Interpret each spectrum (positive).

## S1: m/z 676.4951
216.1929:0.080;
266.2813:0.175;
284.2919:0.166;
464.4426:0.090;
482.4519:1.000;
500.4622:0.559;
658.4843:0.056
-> Likely formula C36H69NO10 ([M+H]+, ion C36H70NO10+). Confidence 0.94. RT 13.9 min.
Candidates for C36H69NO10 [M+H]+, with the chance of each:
CCCCCCCCCCCCCCCC(O)C(COC1OC(C(=O)O)C(O)C(O)C1O)NC(=O)C(O)CCCCCCCCCC (in silico) (0.19)
other (0.81)
Peak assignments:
m/z 500.4622 C30H62NO4+
m/z 482.4519 C30H60NO3+
m/z 464.4426 C30H58NO2+
m/z 284.2919 C18H38NO+
m/z 266.2813 C18H36N+
m/z 216.1929 C12H26NO2+

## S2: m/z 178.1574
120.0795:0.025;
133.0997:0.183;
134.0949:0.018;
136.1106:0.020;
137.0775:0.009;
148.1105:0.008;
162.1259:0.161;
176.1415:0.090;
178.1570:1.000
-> Likely formula C12H19N ([M+H]+, ion C12H20N+). Class: Benzene and substituted derivatives. Confidence 0.98. RT 13.9 min.
Candidates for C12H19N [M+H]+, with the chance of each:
2,6-Diisopropylaniline, CC(C)c1cccc(C(C)C)c1N (0.31)
other (0.69)
Peak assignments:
m/z 178.1570 C12H20N+ precursor
m/z 162.1259 C11H16N+ (loss of CH4)
m/z 148.1105 C10H14N+ (loss of C2H6)
m/z 136.1106 C9H14N+ (loss of C3H6)
m/z 134.0949 C9H12N+ (loss of C3H8)
m/z 133.0997 C10H13+ (loss of C2H7N)
m/z 120.0795 C8H10N+ (loss of C4H10)

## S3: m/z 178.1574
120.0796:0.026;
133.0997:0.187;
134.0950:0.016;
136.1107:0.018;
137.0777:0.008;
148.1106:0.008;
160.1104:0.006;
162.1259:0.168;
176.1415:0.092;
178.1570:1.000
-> Likely formula C12H19N ([M+H]+, ion C12H20N+). Confidence 0.98. RT 14.0 min.
Candidates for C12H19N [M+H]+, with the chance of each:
2,6-Diisopropylaniline, CC(C)c1cccc(C(C)C)c1N (0.31)
other (0.69)
Peak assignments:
m/z 178.1570 C12H20N+ precursor
m/z 162.1259 C11H16N+ (loss of CH4)
m/z 148.1106 C10H14N+ (loss of C2H6)
m/z 136.1107 C9H14N+ (loss of C3H6)
m/z 134.0950 C9H12N+ (loss of C3H8)
m/z 133.0997 C10H13+ (loss of C2H7N)
m/z 120.0796 C8H10N+ (loss of C4H10)

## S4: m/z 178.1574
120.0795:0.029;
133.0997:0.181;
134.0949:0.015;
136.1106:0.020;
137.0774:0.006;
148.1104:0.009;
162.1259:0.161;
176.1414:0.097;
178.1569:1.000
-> Likely formula C12H19N ([M+H]+, ion C12H20N+). Confidence 0.98. RT 14.2 min.
Candidates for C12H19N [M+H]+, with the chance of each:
2,6-Diisopropylaniline, CC(C)c1cccc(C(C)C)c1N (0.31)
other (0.69)
Peak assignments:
m/z 178.1569 C12H20N+ precursor
m/z 162.1259 C11H16N+ (loss of CH4)
m/z 148.1104 C10H14N+ (loss of C2H6)
m/z 136.1106 C9H14N+ (loss of C3H6)
m/z 134.0949 C9H12N+ (loss of C3H8)
m/z 133.0997 C10H13+ (loss of C2H7N)
m/z 120.0795 C8H10N+ (loss of C4H10)

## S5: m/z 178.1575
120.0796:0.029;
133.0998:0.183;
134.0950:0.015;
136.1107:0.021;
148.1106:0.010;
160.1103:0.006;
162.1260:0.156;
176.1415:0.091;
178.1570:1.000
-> Likely formula C12H19N ([M+H]+, ion C12H20N+). Confidence 0.98. RT 14.3 min.
Candidates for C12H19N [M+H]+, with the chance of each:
2,6-Diisopropylaniline, CC(C)c1cccc(C(C)C)c1N (0.31)
other (0.69)
Peak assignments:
m/z 178.1570 C12H20N+ precursor
m/z 162.1260 C11H16N+ (loss of CH4)
m/z 148.1106 C10H14N+ (loss of C2H6)
m/z 136.1107 C9H14N+ (loss of C3H6)
m/z 134.0950 C9H12N+ (loss of C3H8)
m/z 133.0998 C10H13+ (loss of C2H7N)
m/z 120.0796 C8H10N+ (loss of C4H10)

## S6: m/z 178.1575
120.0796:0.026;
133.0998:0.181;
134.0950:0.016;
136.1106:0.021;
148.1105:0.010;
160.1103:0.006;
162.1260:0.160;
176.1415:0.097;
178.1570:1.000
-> Likely formula C12H19N ([M+H]+, ion C12H20N+). Confidence 0.98. RT 14.4 min.
Candidates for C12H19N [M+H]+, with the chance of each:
2,6-Diisopropylaniline, CC(C)c1cccc(C(C)C)c1N (0.31)
other (0.69)
Peak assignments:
m/z 178.1570 C12H20N+ precursor
m/z 162.1260 C11H16N+ (loss of CH4)
m/z 148.1105 C10H14N+ (loss of C2H6)
m/z 136.1106 C9H14N+ (loss of C3H6)
m/z 134.0950 C9H12N+ (loss of C3H8)
m/z 133.0998 C10H13+ (loss of C2H7N)
m/z 120.0796 C8H10N+ (loss of C4H10)

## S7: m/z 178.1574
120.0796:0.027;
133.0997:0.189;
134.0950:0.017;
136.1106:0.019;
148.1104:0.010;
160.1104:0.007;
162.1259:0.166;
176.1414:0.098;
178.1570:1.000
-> Likely formula C12H19N ([M+H]+, ion C12H20N+). Confidence 0.98. RT 14.5 min.
Candidates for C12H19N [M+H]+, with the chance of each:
2,6-Diisopropylaniline, CC(C)c1cccc(C(C)C)c1N (0.31)
other (0.69)
Peak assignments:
m/z 178.1570 C12H20N+ precursor
m/z 162.1259 C11H16N+ (loss of CH4)
m/z 148.1104 C10H14N+ (loss of C2H6)
m/z 136.1106 C9H14N+ (loss of C3H6)
m/z 134.0950 C9H12N+ (loss of C3H8)
m/z 133.0997 C10H13+ (loss of C2H7N)
m/z 120.0796 C8H10N+ (loss of C4H10)

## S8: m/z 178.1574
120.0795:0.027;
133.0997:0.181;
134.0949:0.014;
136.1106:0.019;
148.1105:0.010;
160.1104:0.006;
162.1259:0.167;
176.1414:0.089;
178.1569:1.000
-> Likely formula C12H19N ([M+H]+, ion C12H20N+). Class: Benzene and substituted derivatives. Confidence 0.98. RT 14.6 min.
Candidates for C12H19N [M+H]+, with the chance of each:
2,6-Diisopropylaniline, CC(C)c1cccc(C(C)C)c1N (0.31)
other (0.69)
Peak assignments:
m/z 178.1569 C12H20N+ precursor
m/z 162.1259 C11H16N+ (loss of CH4)
m/z 148.1105 C10H14N+ (loss of C2H6)
m/z 136.1106 C9H14N+ (loss of C3H6)
m/z 134.0949 C9H12N+ (loss of C3H8)
m/z 133.0997 C10H13+ (loss of C2H7N)
m/z 120.0795 C8H10N+ (loss of C4H10)

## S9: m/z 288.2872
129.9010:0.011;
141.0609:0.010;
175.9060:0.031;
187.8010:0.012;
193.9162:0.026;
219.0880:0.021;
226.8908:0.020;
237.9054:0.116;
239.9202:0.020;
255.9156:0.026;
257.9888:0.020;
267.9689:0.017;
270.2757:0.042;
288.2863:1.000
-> No confident match or formula. RT 14.7 min.

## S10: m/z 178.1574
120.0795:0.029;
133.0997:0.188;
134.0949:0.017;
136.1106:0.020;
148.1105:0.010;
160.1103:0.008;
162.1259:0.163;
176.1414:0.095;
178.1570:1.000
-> Likely formula C12H19N ([M+H]+, ion C12H20N+). Confidence 0.98. RT 14.7 min.
Candidates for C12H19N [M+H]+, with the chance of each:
2,6-Diisopropylaniline, CC(C)c1cccc(C(C)C)c1N (0.31)
other (0.69)
Peak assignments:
m/z 178.1570 C12H20N+ precursor
m/z 162.1259 C11H16N+ (loss of CH4)
m/z 148.1105 C10H14N+ (loss of C2H6)
m/z 136.1106 C9H14N+ (loss of C3H6)
m/z 134.0949 C9H12N+ (loss of C3H8)
m/z 133.0997 C10H13+ (loss of C2H7N)
m/z 120.0795 C8H10N+ (loss of C4H10)

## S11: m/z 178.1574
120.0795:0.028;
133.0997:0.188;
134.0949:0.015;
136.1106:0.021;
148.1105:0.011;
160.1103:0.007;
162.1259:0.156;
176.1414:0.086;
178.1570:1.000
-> Likely formula C12H19N ([M+H]+, ion C12H20N+). Confidence 0.98. RT 14.8 min.
Candidates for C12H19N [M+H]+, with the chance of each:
2,6-Diisopropylaniline, CC(C)c1cccc(C(C)C)c1N (0.31)
other (0.69)
Peak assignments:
m/z 178.1570 C12H20N+ precursor
m/z 162.1259 C11H16N+ (loss of CH4)
m/z 148.1105 C10H14N+ (loss of C2H6)
m/z 136.1106 C9H14N+ (loss of C3H6)
m/z 134.0949 C9H12N+ (loss of C3H8)
m/z 133.0997 C10H13+ (loss of C2H7N)
m/z 120.0795 C8H10N+ (loss of C4H10)

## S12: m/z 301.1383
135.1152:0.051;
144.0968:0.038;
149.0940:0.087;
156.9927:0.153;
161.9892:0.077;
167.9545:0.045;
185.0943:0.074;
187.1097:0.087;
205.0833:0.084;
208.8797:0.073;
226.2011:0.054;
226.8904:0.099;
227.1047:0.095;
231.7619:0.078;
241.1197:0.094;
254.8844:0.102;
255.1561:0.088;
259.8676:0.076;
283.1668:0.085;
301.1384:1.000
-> Unassigned. RT 14.9 min.

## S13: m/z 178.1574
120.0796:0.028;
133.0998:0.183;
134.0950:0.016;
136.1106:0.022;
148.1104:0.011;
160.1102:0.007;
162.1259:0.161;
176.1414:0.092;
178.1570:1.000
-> Likely formula C12H19N ([M+H]+, ion C12H20N+). Confidence 0.98. RT 14.9 min.
Candidates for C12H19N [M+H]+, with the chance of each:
2,6-Diisopropylaniline, CC(C)c1cccc(C(C)C)c1N (0.31)
other (0.69)
Peak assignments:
m/z 178.1570 C12H20N+ precursor
m/z 162.1259 C11H16N+ (loss of CH4)
m/z 148.1104 C10H14N+ (loss of C2H6)
m/z 136.1106 C9H14N+ (loss of C3H6)
m/z 134.0950 C9H12N+ (loss of C3H8)
m/z 133.0998 C10H13+ (loss of C2H7N)
m/z 120.0796 C8H10N+ (loss of C4H10)

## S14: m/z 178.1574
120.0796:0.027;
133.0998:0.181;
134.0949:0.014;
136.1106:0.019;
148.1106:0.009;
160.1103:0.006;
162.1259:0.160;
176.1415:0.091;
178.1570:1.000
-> Likely formula C12H19N ([M+H]+, ion C12H20N+). Class: Benzene and substituted derivatives. Confidence 0.98. RT 15.0 min.
Candidates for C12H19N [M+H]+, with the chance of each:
2,6-Diisopropylaniline, CC(C)c1cccc(C(C)C)c1N (0.31)
other (0.69)
Peak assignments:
m/z 178.1570 C12H20N+ precursor
m/z 162.1259 C11H16N+ (loss of CH4)
m/z 148.1106 C10H14N+ (loss of C2H6)
m/z 136.1106 C9H14N+ (loss of C3H6)
m/z 134.0949 C9H12N+ (loss of C3H8)
m/z 133.0998 C10H13+ (loss of C2H7N)
m/z 120.0796 C8H10N+ (loss of C4H10)

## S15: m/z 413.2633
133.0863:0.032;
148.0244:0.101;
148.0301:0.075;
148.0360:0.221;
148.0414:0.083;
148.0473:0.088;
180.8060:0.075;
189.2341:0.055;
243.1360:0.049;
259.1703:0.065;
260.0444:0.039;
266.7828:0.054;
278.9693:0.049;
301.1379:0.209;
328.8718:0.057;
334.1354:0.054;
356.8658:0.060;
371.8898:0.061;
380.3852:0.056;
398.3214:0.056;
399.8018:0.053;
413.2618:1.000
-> Unknown. RT 15.1 min.

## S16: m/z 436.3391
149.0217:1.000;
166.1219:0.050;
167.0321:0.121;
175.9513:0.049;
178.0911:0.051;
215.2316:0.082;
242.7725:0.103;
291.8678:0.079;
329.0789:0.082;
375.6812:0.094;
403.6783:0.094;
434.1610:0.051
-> No confident match or formula. RT 15.1 min.

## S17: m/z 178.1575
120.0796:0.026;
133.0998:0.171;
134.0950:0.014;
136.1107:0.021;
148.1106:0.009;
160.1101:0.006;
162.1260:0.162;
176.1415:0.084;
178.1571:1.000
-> Likely formula C12H19N ([M+H]+, ion C12H20N+). Confidence 0.98. RT 15.2 min.
Candidates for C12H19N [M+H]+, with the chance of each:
2,6-Diisopropylaniline, CC(C)c1cccc(C(C)C)c1N (0.31)
other (0.69)
Peak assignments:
m/z 178.1571 C12H20N+ precursor
m/z 162.1260 C11H16N+ (loss of CH4)
m/z 148.1106 C10H14N+ (loss of C2H6)
m/z 136.1107 C9H14N+ (loss of C3H6)
m/z 134.0950 C9H12N+ (loss of C3H8)
m/z 133.0998 C10H13+ (loss of C2H7N)
m/z 120.0796 C8H10N+ (loss of C4H10)

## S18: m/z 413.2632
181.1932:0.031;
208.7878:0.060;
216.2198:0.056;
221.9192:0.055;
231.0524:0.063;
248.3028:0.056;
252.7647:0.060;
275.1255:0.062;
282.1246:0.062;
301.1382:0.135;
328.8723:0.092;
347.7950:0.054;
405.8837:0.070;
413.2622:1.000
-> Unassigned. RT 15.2 min.

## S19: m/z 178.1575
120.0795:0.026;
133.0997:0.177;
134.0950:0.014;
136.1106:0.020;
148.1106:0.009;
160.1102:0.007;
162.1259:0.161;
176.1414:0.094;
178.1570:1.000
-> Likely formula C12H19N ([M+H]+, ion C12H20N+). Class: Benzene and substituted derivatives. Confidence 0.98. RT 15.3 min.
Candidates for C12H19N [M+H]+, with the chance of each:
2,6-Diisopropylaniline, CC(C)c1cccc(C(C)C)c1N (0.31)
other (0.69)
Peak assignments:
m/z 178.1570 C12H20N+ precursor
m/z 162.1259 C11H16N+ (loss of CH4)
m/z 148.1106 C10H14N+ (loss of C2H6)
m/z 136.1106 C9H14N+ (loss of C3H6)
m/z 134.0950 C9H12N+ (loss of C3H8)
m/z 133.0997 C10H13+ (loss of C2H7N)
m/z 120.0795 C8H10N+ (loss of C4H10)

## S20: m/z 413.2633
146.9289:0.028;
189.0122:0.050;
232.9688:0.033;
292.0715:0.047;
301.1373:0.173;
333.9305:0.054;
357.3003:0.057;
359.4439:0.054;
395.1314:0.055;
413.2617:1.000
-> No annotation. RT 15.3 min.

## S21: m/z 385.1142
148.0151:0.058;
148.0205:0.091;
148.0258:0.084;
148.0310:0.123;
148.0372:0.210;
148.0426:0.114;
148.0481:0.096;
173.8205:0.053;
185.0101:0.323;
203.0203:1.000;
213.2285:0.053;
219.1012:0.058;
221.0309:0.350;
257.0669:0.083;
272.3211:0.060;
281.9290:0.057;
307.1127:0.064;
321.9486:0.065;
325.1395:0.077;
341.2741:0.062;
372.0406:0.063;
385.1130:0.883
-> No annotation. RT 15.4 min.

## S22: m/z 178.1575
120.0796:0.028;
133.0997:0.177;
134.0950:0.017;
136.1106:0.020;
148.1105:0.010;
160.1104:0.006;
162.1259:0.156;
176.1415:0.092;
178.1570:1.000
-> Likely formula C12H19N ([M+H]+, ion C12H20N+). Class: Benzene and substituted derivatives. Confidence 0.98. RT 15.4 min.
Candidates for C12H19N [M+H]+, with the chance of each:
2,6-Diisopropylaniline, CC(C)c1cccc(C(C)C)c1N (0.31)
other (0.69)
Peak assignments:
m/z 178.1570 C12H20N+ precursor
m/z 162.1259 C11H16N+ (loss of CH4)
m/z 148.1105 C10H14N+ (loss of C2H6)
m/z 136.1106 C9H14N+ (loss of C3H6)
m/z 134.0950 C9H12N+ (loss of C3H8)
m/z 133.0997 C10H13+ (loss of C2H7N)
m/z 120.0796 C8H10N+ (loss of C4H10)

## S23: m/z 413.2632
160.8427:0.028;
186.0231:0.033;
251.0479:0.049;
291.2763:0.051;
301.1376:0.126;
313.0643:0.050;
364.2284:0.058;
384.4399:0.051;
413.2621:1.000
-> Not annotated. RT 15.5 min.

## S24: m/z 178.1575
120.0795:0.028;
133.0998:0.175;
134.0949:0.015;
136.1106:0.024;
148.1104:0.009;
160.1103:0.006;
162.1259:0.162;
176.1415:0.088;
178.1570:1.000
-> Likely formula C12H19N ([M+H]+, ion C12H20N+). Confidence 0.98. RT 15.5 min.
Candidates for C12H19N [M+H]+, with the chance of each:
2,6-Diisopropylaniline, CC(C)c1cccc(C(C)C)c1N (0.31)
other (0.69)
Peak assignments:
m/z 178.1570 C12H20N+ precursor
m/z 162.1259 C11H16N+ (loss of CH4)
m/z 148.1104 C10H14N+ (loss of C2H6)
m/z 136.1106 C9H14N+ (loss of C3H6)
m/z 134.0949 C9H12N+ (loss of C3H8)
m/z 133.0998 C10H13+ (loss of C2H7N)
m/z 120.0795 C8H10N+ (loss of C4H10)

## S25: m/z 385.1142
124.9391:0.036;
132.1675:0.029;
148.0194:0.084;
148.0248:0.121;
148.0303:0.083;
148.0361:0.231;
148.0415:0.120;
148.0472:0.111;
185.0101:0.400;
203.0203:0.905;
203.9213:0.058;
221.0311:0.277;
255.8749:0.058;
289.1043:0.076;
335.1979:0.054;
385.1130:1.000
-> Unassigned. RT 15.6 min.

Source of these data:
Listed for the study as a whole: Synechococcus, environmental samples
Instrument: Orbitrap Fusion
Preparation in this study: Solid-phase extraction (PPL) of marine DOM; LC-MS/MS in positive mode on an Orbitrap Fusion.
Sample metadata: material: algal extract diluted in marine DOM; method: positive mode MS2, Orbitrap Fusion
Project: DOM Interlab-LCMS 2021 - lab20
MassIVE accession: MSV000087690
